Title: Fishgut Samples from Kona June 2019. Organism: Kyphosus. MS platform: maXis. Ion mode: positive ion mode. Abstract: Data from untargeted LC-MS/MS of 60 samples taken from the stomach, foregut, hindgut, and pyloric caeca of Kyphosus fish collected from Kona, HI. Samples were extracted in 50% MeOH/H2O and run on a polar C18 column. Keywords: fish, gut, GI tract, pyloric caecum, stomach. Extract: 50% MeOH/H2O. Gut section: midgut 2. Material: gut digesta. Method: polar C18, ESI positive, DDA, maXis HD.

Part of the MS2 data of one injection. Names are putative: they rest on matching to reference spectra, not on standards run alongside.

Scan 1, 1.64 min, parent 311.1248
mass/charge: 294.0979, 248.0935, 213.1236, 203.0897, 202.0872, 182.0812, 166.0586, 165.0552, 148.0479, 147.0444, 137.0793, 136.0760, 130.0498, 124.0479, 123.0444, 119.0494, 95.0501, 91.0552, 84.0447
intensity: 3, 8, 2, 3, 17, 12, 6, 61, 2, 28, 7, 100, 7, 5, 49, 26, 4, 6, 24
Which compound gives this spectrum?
[M+H]+ of Glutamyltyrosine (C14H18N2O6); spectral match. NC(CCC(=O)NC(Cc1ccc(O)cc1)C(=O)O)C(=O)O.
Peak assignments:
- 84.0447: C4H6NO+
- 91.0552: C7H7+ benzyl/tropylium
- 95.0501: C6H7O+ from *c1ccc(O)cc1
- 119.0494: C8H7O+ (loss of C6H12N2O5)
- 123.0444: C7H7O2+ (loss of C7H12N2O4)
- 130.0498: C5H8NO3+ from *C(=O)CCC(N)C(=O)O
- 136.0760: C8H10NO+ tyrosine immonium
- 147.0444: C9H7O2+ (loss of C5H12N2O4)
- 165.0552: C9H9O3+ from *C(Cc1ccc(O)cc1)C(=O)O
- 182.0812: C9H12NO3+ from *NC(Cc1ccc(O)cc1)C(=O)O
- 202.0872: C12H12NO2+ (loss of C2H7NO4)
- 248.0935: C13H14NO4+ (loss of CH5NO2)
- 294.0979: C14H16NO6+ (loss of NH3)

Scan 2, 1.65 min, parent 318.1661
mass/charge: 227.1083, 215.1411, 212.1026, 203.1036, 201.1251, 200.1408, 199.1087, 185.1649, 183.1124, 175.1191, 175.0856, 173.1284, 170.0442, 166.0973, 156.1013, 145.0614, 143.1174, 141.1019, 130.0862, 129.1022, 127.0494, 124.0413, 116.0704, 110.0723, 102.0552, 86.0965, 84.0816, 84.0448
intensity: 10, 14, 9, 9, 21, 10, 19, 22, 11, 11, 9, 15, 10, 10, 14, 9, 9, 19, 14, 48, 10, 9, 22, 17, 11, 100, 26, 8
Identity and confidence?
C13H24N3O6+; most likely C13H23N3O6 as [M+H]+. No structure assigned.
Peak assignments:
- 84.0448: C4H6NO+
- 84.0816: C5H10N+
- 86.0965: C5H12N+
- 102.0552: C4H8NO2+
- 110.0723: C5H8N3+
- 116.0704: C5H10NO2+
- 129.1022: C6H13N2O+ (loss of C7H11NO5)
- 130.0862: C6H12NO2+ (loss of C7H12N2O4)
- 141.1019: C7H13N2O+ (loss of C6H11NO5)
- 143.1174: C7H15N2O+ (loss of C6H9NO5)
- 145.0614: C5H9N2O3+ (loss of C8H15NO3)
- 166.0973: C8H12N3O+ (loss of C5H12O5)
- 173.1284: C8H17N2O2+ (loss of C5H7NO4)
- 185.1649: C10H21N2O+ (loss of C3H3NO5)
- 199.1087: C9H15N2O3+ (loss of C4H9NO3)
- 200.1408: C9H18N3O2+ (loss of C4H6O4)
- 201.1251: C9H17N2O3+ (loss of C4H7NO3)
- 203.1036: C8H15N2O4+ (loss of C5H9NO2)
- 212.1026: C9H14N3O3+ (loss of C4H10O3)

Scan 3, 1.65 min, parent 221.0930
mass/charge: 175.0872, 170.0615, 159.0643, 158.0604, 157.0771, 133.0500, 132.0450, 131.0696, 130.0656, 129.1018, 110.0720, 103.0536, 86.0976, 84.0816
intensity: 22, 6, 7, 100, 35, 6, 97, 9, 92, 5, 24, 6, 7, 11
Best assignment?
C11H13N2O3+; most likely C11H12N2O3 as [M+H]+. No structure assigned. Class: Indoles and derivatives.
Peak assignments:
- 84.0816: C5H10N+ (loss of C6H3NO3)
- 103.0536: C8H7+ (loss of C3H6N2O3)
- 130.0656: C9H8N+ (loss of C2H5NO3)
- 132.0450: C8H6NO+ (loss of C3H7NO2)
- 157.0771: C10H9N2+ (loss of CH2O2 + H2O)
- 158.0604: C10H8NO+ (loss of CH5NO2)
- 175.0872: C10H11N2O+ (loss of CH2O2)
Candidates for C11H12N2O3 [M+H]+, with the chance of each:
- Oxindolylalanine, NC(CC1C(=O)Nc2ccccc21)C(=O)O (0.21)
- 2-amino-3-(3-hydroxyindol-3-yl)propanoic acid, NC(CC1(O)C=Nc2ccccc21)C(=O)O (0.05)
- 2-(3-amino-2-oxo-3,4-dihydro-1H-quinolin-4-yl)acetic acid, NC1C(=O)Nc2ccccc2C1CC(=O)O (0.04)
- NC1CC2(O)C(O)c3ccccc3N2C1=O (in silico) (0.03)
- something else (0.67)

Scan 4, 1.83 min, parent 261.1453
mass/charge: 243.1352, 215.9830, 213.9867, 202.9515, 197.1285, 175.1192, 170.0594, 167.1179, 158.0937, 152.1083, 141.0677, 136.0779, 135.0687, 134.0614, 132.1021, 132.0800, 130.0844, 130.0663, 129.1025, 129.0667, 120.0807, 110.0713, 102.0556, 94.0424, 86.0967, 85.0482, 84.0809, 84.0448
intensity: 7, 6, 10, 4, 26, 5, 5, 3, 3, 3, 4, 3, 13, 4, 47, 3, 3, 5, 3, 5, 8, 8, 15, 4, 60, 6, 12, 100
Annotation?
C11H21N2O5+; most likely C11H20N2O5 as [M+H]+. No structure assigned. Class: Carboxylic acids and derivatives.
Peak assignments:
- 84.0448: C4H6NO+ (loss of C7H15NO4)
- 84.0809: C5H10N+ (loss of C6H11NO5)
- 86.0967: C5H12N+ (loss of C6H9NO5)
- 102.0556: C4H8NO2+ (loss of C7H13NO3)
- 120.0807: C8H10N+ (loss of C3H11NO5)
- 129.0667: C5H9N2O2+ (loss of C6H12O3)
- 130.0663: C9H8N+ (loss of C2H13NO5)
- 132.1021: C6H14NO2+ (loss of C5H7NO3)
- 135.0687: C8H9NO+•
- 197.1285: C10H17N2O2+ (loss of CH2O2 + H2O)
- 243.1352: C11H19N2O4+ (loss of H2O)
Candidates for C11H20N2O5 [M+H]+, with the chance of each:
- Glu-Leu, CC(C)CC(NC(=O)C(N)CCC(=O)O)C(=O)O (0.50)
- glutamylisoleucine, CCC(C)C(NC(=O)C(N)CCC(=O)O)C(=O)O (0.04)
- something else (0.46)

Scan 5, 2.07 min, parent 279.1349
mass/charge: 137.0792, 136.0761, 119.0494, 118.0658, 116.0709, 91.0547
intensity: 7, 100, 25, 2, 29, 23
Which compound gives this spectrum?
Putatively tyrosyl-proline (C14H18N2O4, [M+H]+): C1CC(C(=O)O)N(C(=O)C(N)Cc2ccc(O)cc2)C1. Class: Organic acids and derivatives / Carboxylic acids and derivatives.
Peak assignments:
- 91.0547: C7H7+ benzyl/tropylium
- 116.0709: C5H10NO2+ from *N1CCCC1C(=O)O
- 118.0658: C8H8N+ (loss of C6H11NO4)
- 119.0494: C8H7O+ (loss of C6H12N2O3)
- 136.0761: C8H10NO+ tyrosine immonium
